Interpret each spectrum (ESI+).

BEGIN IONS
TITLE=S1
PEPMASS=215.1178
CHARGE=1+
215.116 8 C13H15N2O+ precursor
172.086 5
144.078 4
112.061 3
111.055 100 C5H7N2O+
111.031 4
106.074 6
105.070 82 C8H9+
105.050 4
103.054 14 C8H7+
83.062 6
79.055 12 C6H7+
END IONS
C13H15N2O+; most likely C13H14N2O as [M+H]+. No structure assigned. Estimated probability 0.95. Observed at 266 s.

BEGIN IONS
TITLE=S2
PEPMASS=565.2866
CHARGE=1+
565.288 83 C28H37N8O5+ precursor
563.240 8
563.199 4
562.227 7
562.176 4
549.263 4
548.268 13
521.270 12
520.265 30 C27H34N7O4+ (loss of CH3NO)
411.204 6
341.172 10 C17H21N6O2+
325.148 3
324.145 10 C17H18N5O2+
307.115 5 C12H15N6O4+
297.151 4
296.150 8 C15H22NO5+
280.122 3
279.123 7
224.112 4
215.077 3
197.129 10 C10H17N2O2+
195.083 7
187.085 9
163.039 11 C9H7O3+
160.094 13
159.091 87 C10H11N2+
155.092 67 C6H11N4O+
132.079 3
130.065 4 C9H8N+
111.075 7
110.072 100 C5H8N3+
END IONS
C28H37N8O5+; most likely C28H36N8O5 as [M+H]+. No structure assigned. Class: Polypeptides. Estimated probability 0.99. Observed at 226 s.
Possible structures for C28H36N8O5 [M+H]+ (probability): CC(C)CC(NC(=O)C1CCC(=O)N1)C(=O)NC(Cc1c[nH]c2ccccc12)C(=O)NC(Cc1cnc[nH]1)C(N)=O (in silico): 0.12; CCC(C)C(NC(=O)C1CCC(=O)N1)C(=O)NC(Cc1c[nH]c2ccccc12)C(=O)NC(Cc1cnc[nH]1)C(N)=O (in silico): 0.06; something else: 0.82

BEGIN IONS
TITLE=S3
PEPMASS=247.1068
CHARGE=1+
245.129 11
217.133 9
203.084 3
200.103 4
199.121 3
189.074 4
188.070 24 C11H10NO2+ (loss of C2H5NO)
174.127 6
172.114 12
171.092 3
170.060 15 C11H8NO+ (loss of C2H7NO2)
160.076 5 C10H10NO+ (loss of C3H5NO2)
159.092 51 C10H11N2+ tryptophan immonium
156.086 5
155.077 10
154.074 100 C7H10N2O2+•
153.065 16
147.065 5
146.059 35 C9H8NO+
144.081 6 C10H10N+
143.071 8 C7H11O3+
142.065 9 C10H8N+
137.069 4
132.080 17 C9H10N+
131.050 5 C9H7O+
130.066 14 C9H8N+ indolylmethyl (quinolinium)
126.077 4
121.082 8
120.081 95 C8H10N+
118.066 11 C8H8N+
113.035 5 C4H5N2O2+
112.039 7 C5H6NO2+
103.055 15 C8H7+
98.060 24 C5H8NO+
91.058 5
70.066 5 C4H8N+
END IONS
Best structure, with high confidence: N-Acetyltryptophan, CC(=O)NC(Cc1c[nH]c2ccccc12)C(=O)O (C13H14N2O3, [M+H]+). Estimated probability 0.95. Observed at 219 s.
Possible structures for C13H14N2O3 [M+H]+ (probability): N-Acetyltryptophan, CC(=O)NC(Cc1c[nH]c2ccccc12)C(=O)O: 0.95; something else: 0.05

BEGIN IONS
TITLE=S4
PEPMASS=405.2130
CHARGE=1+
403.189 8
403.156 6
386.178 4
359.165 3
275.106 7
248.110 11
247.108 59 C13H15N2O3+
217.086 5 C13H13O3+
213.068 4
204.098 4
202.088 9
195.088 12 C8H11N4O2+
192.065 4
165.102 4
163.089 4
163.041 3
153.063 8
150.089 6
149.060 4
138.063 4
137.078 7
136.076 100 C8H10NO+
120.081 16 C8H10N+
119.049 7 C8H7O+
110.070 4
87.100 4
86.098 40
84.045 10 C4H6NO+
END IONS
C20H29N4O5+; most likely C20H28N4O5 as [M+H]+. No structure assigned. Estimated probability 0.95. Observed at 207 s.

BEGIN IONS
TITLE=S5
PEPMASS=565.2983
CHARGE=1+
563.302 10
563.244 10
563.208 12
563.171 5
562.287 11
562.207 9
546.249 4
518.204 4
400.243 3
400.183 3
354.176 5 C15H24N5O5+
353.182 7 C16H25N4O5+
323.112 3
288.125 3
287.090 3
225.126 6
215.131 4
214.127 17
213.124 100 C10H17N2O3+
209.093 9 C10H13N2O3+
208.110 3
203.092 4
198.128 4
197.128 18
195.086 3
181.096 11 C7H11N5O+•
163.037 12
148.077 3
139.037 6
129.066 3
116.071 13 C5H10NO2+
101.071 12 C4H9N2O+
84.045 5 C4H6NO+
70.067 4
END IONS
C26H41N6O8+; most likely C26H40N6O8 as [M+H]+. No structure assigned. Class: Polypeptides. Estimated probability 0.93. Observed at 218 s.
Possible structures for C26H40N6O8 [M+H]+ (probability): CCC(C)C(NC(=O)C1CCC(=O)N1)C(=O)NC(CCC(N)=O)C(=O)N1CCCC1C(=O)N1CCCC1C(=O)O (in silico): 0.06; CC(C)CC(NC(=O)C1CCC(=O)N1)C(=O)NC(CCC(N)=O)C(=O)N1CCCC1C(=O)N1CCCC1C(=O)O (in silico): 0.04; something else: 0.90

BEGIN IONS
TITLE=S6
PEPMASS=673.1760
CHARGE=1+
338.097 3
337.092 14 C16H17O8+
181.049 8 C9H9O4+
164.042 13
163.039 100 C9H7O3+
145.028 3
END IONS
Ion formula C32H33O16+; adduct and structure open. Estimated probability 0.99. Observed at 202 s.

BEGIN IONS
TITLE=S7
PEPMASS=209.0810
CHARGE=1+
192.079 4
191.071 38 C11H11O3+ (loss of H2O)
176.046 10 C10H8O3+•
164.080 5
163.075 100 C10H11O2+ (loss of CH2O2)
161.059 4
160.052 9
149.057 4
148.052 63 C9H8O2+•
147.044 23 C9H7O2+ coumaroyl acylium
146.037 6
134.033 4
133.065 10 C9H9O+ (loss of C2H4O3)
133.029 32 C8H5O2+ (loss of C3H8O2)
132.057 54 C9H8O+•
131.048 5
124.052 5
121.066 4 C8H9O+ (loss of C3H4O3)
120.058 18 C8H8O+•
119.049 32 C8H7O+ (loss of C3H6O3)
118.041 11 C8H6O+•
117.035 6 C8H5O+ (loss of C3H8O3)
107.049 5
105.070 4
105.034 14 C7H5O+
103.054 16 C8H7+
102.046 7
91.056 10
89.038 4
END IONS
[M+H]+, C11H12O4, c1(C=CC(=O)O)ccc(OC)c(OC)c1, 3,4-Dimethoxycinnamic acid [level 2]. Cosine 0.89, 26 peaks. Observed at 256 s.

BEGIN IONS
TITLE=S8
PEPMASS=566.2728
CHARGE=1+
566.271 43 C28H36N7O6+ precursor
564.262 4
520.265 4 C27H34N7O4+ (loss of CH2O2)
342.158 14 C19H22N2O4+•
326.133 5
325.129 16 C17H17N4O3+
324.147 5
197.128 5 C10H17N2O2+
187.086 4 C11H11N2O+
170.060 4 C11H8NO+
160.095 9
159.092 57 C10H11N2+
157.080 9
156.077 100 C6H10N3O2+
132.081 5 C9H10N+
110.072 39 C5H8N3+
END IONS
C28H36N7O6+; most likely C28H35N7O6 as [M+H]+. No structure assigned. Class: Polypeptides. Estimated probability 0.99. Observed at 231 s.
Possible structures for C28H35N7O6 [M+H]+ (probability): CCC(C)C(NC(=O)C1CCC(=O)N1)C(=O)NC(Cc1c[nH]c2ccccc12)C(=O)NC(Cc1cnc[nH]1)C(=O)O (in silico): 0.16; CC(C)CC(NC(=O)C1CCC(=O)N1)C(=O)NC(Cc1c[nH]c2ccccc12)C(=O)NC(Cc1cnc[nH]1)C(=O)O (in silico): 0.06; something else: 0.78

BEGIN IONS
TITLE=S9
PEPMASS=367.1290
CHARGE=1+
188.070 15 C11H10NO2+
164.042 7
163.039 100 C9H7O3+ caffeoyl acylium
159.091 3 C10H11N2+ tryptophan immonium
146.060 6 C9H8NO+
145.029 19 C9H5O2+
135.045 21 C8H7O2+
117.033 9 C8H5O+
END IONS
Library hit: N-Caffeoyltryptophan; C20H18N2O5; [M+H]+; O=C(C=Cc1ccc(O)c(O)c1)NC(Cc1c[nH]c2ccccc12)C(=O)O. Regioisomers cannot be ruled out by MS2. Observed at 267 s.

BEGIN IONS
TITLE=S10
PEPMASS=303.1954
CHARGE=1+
286.189 8
285.185 43 C19H25O2+ (loss of H2O)
257.154 8 C17H21O2+ (loss of C2H6O)
239.179 32 C18H23+ (loss of CH2O2 + H2O)
239.145 12
229.122 23 C15H17O2+ (loss of C4H10O)
212.151 12
211.148 100 C16H19+ (loss of C3H8O3)
197.133 17 C15H17+
195.117 9
191.106 8
189.091 8 C12H13O2+
185.132 14 C14H17+
183.118 33 C14H15+
177.092 11 C11H13O2+
171.116 9 C13H15+
169.101 31 C13H13+
163.076 12 C10H11O2+
159.116 19 C12H15+
158.997 11
157.101 33 C12H13+
155.085 34 C12H11+
147.116 9 C11H15+
145.101 32 C11H13+
143.086 25 C11H11+
141.070 7 C11H9+
133.102 14
132.089 9
131.086 82 C10H11+
129.070 12 C10H9+
119.086 55 C9H11+
117.071 10
107.086 12 C8H11+
105.070 32 C8H9+
98.976 10
91.055 11 C7H7+
END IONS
Ion formula C19H27O3+; adduct and structure open. Estimated probability 1.00. Observed at 223 s.

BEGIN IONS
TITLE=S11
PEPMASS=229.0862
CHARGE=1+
229.085 51 C14H13O3+ precursor
215.064 10
214.063 100 C13H10O3+•
213.078 6
213.054 7 C13H9O3+ (loss of CH4)
212.081 8
211.075 46 C14H11O2+ (loss of H2O)
201.094 5
198.068 4
197.060 6 C13H9O2+ (loss of CH4O)
196.052 4
186.065 6
185.059 4
184.080 4
183.080 98 C13H11O+ (loss of CH2O2)
173.061 5
171.076 3
169.070 6
168.057 19 C12H8O+•
165.068 8
155.084 9
154.078 5
153.072 6
147.047 4
145.069 6
141.071 3
140.064 6
139.056 5
129.069 7
115.055 7 C9H7+
END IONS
C14H13O3+; most likely C14H12O3 as [M+H]+. No structure assigned. Estimated probability 0.97. Observed at 263 s.
Possible structures for C14H12O3 [M+H]+ (probability): Pannarol, Cc1cc(O)c2c(c1)oc1cc(O)cc(C)c12: 0.27; 3,7-dimethyldibenzofuran-1,9-diol, Cc1cc(O)c2c(c1)oc1cc(C)cc(O)c12: 0.06; 3,7-dihydroxy-1,9-dimethyldibenzofuran, Cc1cc(O)cc2oc3cc(O)cc(C)c3c12: 0.05; 9-methylfluorene-2,7,9-triol, CC1(O)c2cc(O)ccc2-c2ccc(O)cc21: 0.05; something else: 0.57

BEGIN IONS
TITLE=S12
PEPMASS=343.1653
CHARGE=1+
343.167 94 C19H23N2O4+ precursor
341.154 11
326.138 7 C19H20NO4+ (loss of NH3)
324.127 5
282.102 5
270.116 10 C19H14N2+•
269.085 5
238.088 5
229.152 5
218.082 6 C12H12NO3+
202.105 5
200.105 7
198.088 5
190.092 6
189.102 8 C11H13N2O+
184.109 6
183.148 6
174.053 9
166.087 18 C9H12NO2+
163.038 8 C9H7O3+
150.092 10 C9H12NO+
149.082 6 C6H13O4+
147.063 10
146.061 100 C9H8NO+
137.062 8
136.076 7 C8H10NO+
128.049 15 C9H6N+
122.058 6
120.081 86 C8H10N+
107.050 6 C7H7O+
103.054 5 C8H7+
98.059 5 C5H8NO+
97.050 9
96.045 57 C5H6NO+
81.036 5
70.067 7
END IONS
C19H23N2O4+; most likely C19H22N2O4 as [M+H]+. No structure assigned. Estimated probability 0.82. Observed at 209 s.

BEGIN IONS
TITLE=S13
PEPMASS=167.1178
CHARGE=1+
153.098 6
152.094 32 C8H12N2O+•
151.088 5 C8H11N2O+ (loss of CH4)
138.079 63 C7H10N2O+•
137.072 100 C7H9N2O+ (loss of C2H6)
137.043 4
125.068 5
123.054 4
110.083 6
109.076 31 C6H9N2+ (loss of C3H6O)
END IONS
C9H15N2O+; most likely C9H14N2O as [M+H]+. No structure assigned. Class: Diazines. Estimated probability 0.98. Observed at 224 s.
Possible structures for C9H14N2O [M+H]+ (probability): CCC(C)c1nccnc1OC: 0.49; something else: 0.51

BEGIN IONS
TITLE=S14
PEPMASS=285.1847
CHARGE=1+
285.184 39 C19H25O2+ precursor
267.173 9
240.182 11
239.179 81 C18H23+ (loss of CH2O2)
239.142 12 C17H19O+ (loss of C2H6O)
229.122 29 C15H17O2+ (loss of C4H8)
211.148 44 C16H19+ (loss of C3H6O2)
198.136 9
197.133 39 C15H17+ (loss of C4H8O2)
195.116 27 C15H15+ (loss of C4H10O2)
191.107 18 C12H15O2+ (loss of C7H10)
189.091 9 C12H13O2+ (loss of C7H12)
185.133 11 C14H17+
184.123 11
183.117 100 C14H15+
181.101 14 C14H13+
171.117 15 C13H15+
169.102 47 C13H13+
168.094 10 C13H12+•
159.117 27 C12H15+
157.101 36 C12H13+
155.086 38 C12H11+
145.101 61 C11H13+
143.086 28 C11H11+
142.077 12
141.070 12 C11H9+
133.100 10
131.086 42 C10H11+
129.070 15 C10H9+
119.086 24 C9H11+
117.071 13 C9H9+
107.087 19 C8H11+
105.071 33 C8H9+
95.086 10 C7H11+
93.071 19
91.055 15 C7H7+
END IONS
Ion formula C19H25O2+; adduct and structure open. Estimated probability 0.99. Possibly an in-source product of S10. Observed at 223 s.

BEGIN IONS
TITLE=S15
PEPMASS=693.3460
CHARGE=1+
693.349 100 C33H45N10O7+ precursor
691.340 6
691.260 5
690.280 6
690.229 5
677.326 8
676.317 20
675.338 4 C33H43N10O6+ (loss of H2O)
649.332 10 C32H43N9O6+•
648.325 21 C32H42N9O6+ (loss of CH3NO)
547.270 5
539.260 11
519.271 5 C28H35N6O4+
511.271 6
454.256 5
354.183 5
353.183 20
342.177 4
341.172 18
325.187 8 C15H25N4O4+
325.142 5
324.148 17 C19H20N2O3+•
307.122 6
296.153 14 C18H20N2O2+•
279.123 6 C15H19O5+
272.176 5 C16H22N3O+
240.098 21 C10H14N3O4+
212.102 6 C9H14N3O3+
195.084 4
163.038 33
160.094 6
159.092 68 C10H11N2+
156.097 4
155.092 65 C6H11N4O+
110.072 63 C5H8N3+
86.098 6
END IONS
C33H45N10O7+; most likely C33H44N10O7 as [M+H]+. No structure assigned. Estimated probability 0.96. Observed at 220 s.

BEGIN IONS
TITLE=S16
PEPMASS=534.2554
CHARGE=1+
532.310 7
532.216 18
531.199 11
358.130 6 C19H20NO6+
343.125 4
342.131 4
301.122 4
298.081 5
297.100 6
296.158 4
295.162 11
291.156 4
274.109 4
271.095 4
257.080 4
247.112 4
240.098 19 C10H14N3O4+
217.085 4
212.105 16
201.105 4
196.093 9
195.087 36
183.066 4
177.055 7 C10H9O3+
167.081 4 C8H11N2O2+
164.121 4
163.038 12 C7H5N3O2+•
154.086 6 C8H12NO2+
147.048 4
145.030 5
137.077 9
137.062 5
136.076 100 C8H10NO+
132.102 4
129.066 15 C5H9N2O2+
84.044 4 C4H6NO+
END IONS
C25H36N5O8+; most likely C25H35N5O8 as [M+H]+. No structure assigned. Class: Polypeptides. Estimated probability 0.91. Observed at 220 s.
Possible structures for C25H35N5O8 [M+H]+ (probability): CC(C)CC(NC(=O)C(Cc1ccc(O)cc1)NC(=O)C(CCC(N)=O)NC(=O)C1CCC(=O)N1)C(=O)O (in silico): 0.11; CCC(C)C(NC(=O)C(Cc1ccc(O)cc1)NC(=O)C(CCC(N)=O)NC(=O)C1CCC(=O)N1)C(=O)O (in silico): 0.06; something else: 0.83

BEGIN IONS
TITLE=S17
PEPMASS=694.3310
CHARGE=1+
694.330 95 C33H44N9O8+ precursor
692.342 7
692.299 8
692.243 8
691.336 10
691.245 6
540.268 5 C25H34N9O5+
539.254 7
511.266 5 C26H35N6O5+
505.247 4
455.236 5 C18H31N8O6+
431.205 5 C20H27N6O5+
403.209 5
354.189 4 C14H24N7O4+
353.182 16
343.160 10
342.157 36 C17H20N5O3+
326.191 4
325.185 8 C14H29O8+
325.130 16 C17H17N4O3+
324.146 9 C17H18N5O2+
285.185 4 C19H25O2+
240.099 19
212.107 5 C14H14NO+
211.104 5 C5H15N4O5+
210.110 5 C7H12N7O+
209.079 6 C7H9N6O2+
163.039 24 C9H7O3+
160.096 9
159.093 41
157.078 5
156.077 100 C6H10N3O2+
135.045 5 C8H7O2+
129.064 4
110.072 33 C5H8N3+
86.097 7 C5H12N+
END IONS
C33H44N9O8+; most likely C33H43N9O8 as [M+H]+. No structure assigned. Class: Polypeptides. Estimated probability 0.97. Observed at 224 s.
Possible structures for C33H43N9O8 [M+H]+ (probability): CCC(C)C(NC(=O)C(CCC(N)=O)NC(=O)C1CCC(=O)N1)C(=O)NC(Cc1c[nH]c2ccccc12)C(=O)NC(Cc1cnc[nH]1)C(=O)O (in silico): 0.11; CC(C)CC(NC(=O)C(CCC(N)=O)NC(=O)C1CCC(=O)N1)C(=O)NC(Cc1c[nH]c2ccccc12)C(=O)NC(Cc1cnc[nH]1)C(=O)O (in silico): 0.04; something else: 0.85

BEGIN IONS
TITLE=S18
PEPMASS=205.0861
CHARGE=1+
205.086 100 C12H13O3+ precursor
192.041 12
190.062 28 C11H10O3+•
187.075 18 C12H11O2+ (loss of H2O)
176.042 5
175.039 6 C10H7O3+ (loss of C2H6)
169.068 8
164.046 5
163.075 24 C10H11O2+ (loss of C2H2O)
162.069 42
161.058 13
159.082 19
155.056 8
147.045 14
146.068 10
146.033 9
145.064 50 C10H9O+ (loss of C2H4O2)
144.056 37 C10H8O+•
143.050 14 C10H7O+ (loss of C2H6O2)
141.070 30 C11H9+ (loss of CH2O2 + H2O)
137.024 13 C7H5O3+ (loss of C5H8)
134.060 5
133.065 12 C9H9O+ (loss of C3H4O2)
132.078 5
131.085 12 C10H11+ (loss of C2H2O3)
130.041 5
126.056 6
123.045 11 C7H7O2+ (loss of C5H6O)
119.051 5
118.073 7
117.069 39 C9H9+ (loss of C3H4O3)
116.061 30 C9H8+•
115.054 34 C9H7+ (loss of C3H6O3)
105.078 5
96.045 5
91.055 13 C7H7+
END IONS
Ion formula C12H13O3+; adduct and structure open. Estimated probability 1.00. Observed at 233 s.

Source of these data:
Source given for the study: food metagenome
Acquired on: maXis
This injection: method: C18 reversed-phase UHPLC, maXis Impact, positive mode; extract: ethanol; material: coffee
Project: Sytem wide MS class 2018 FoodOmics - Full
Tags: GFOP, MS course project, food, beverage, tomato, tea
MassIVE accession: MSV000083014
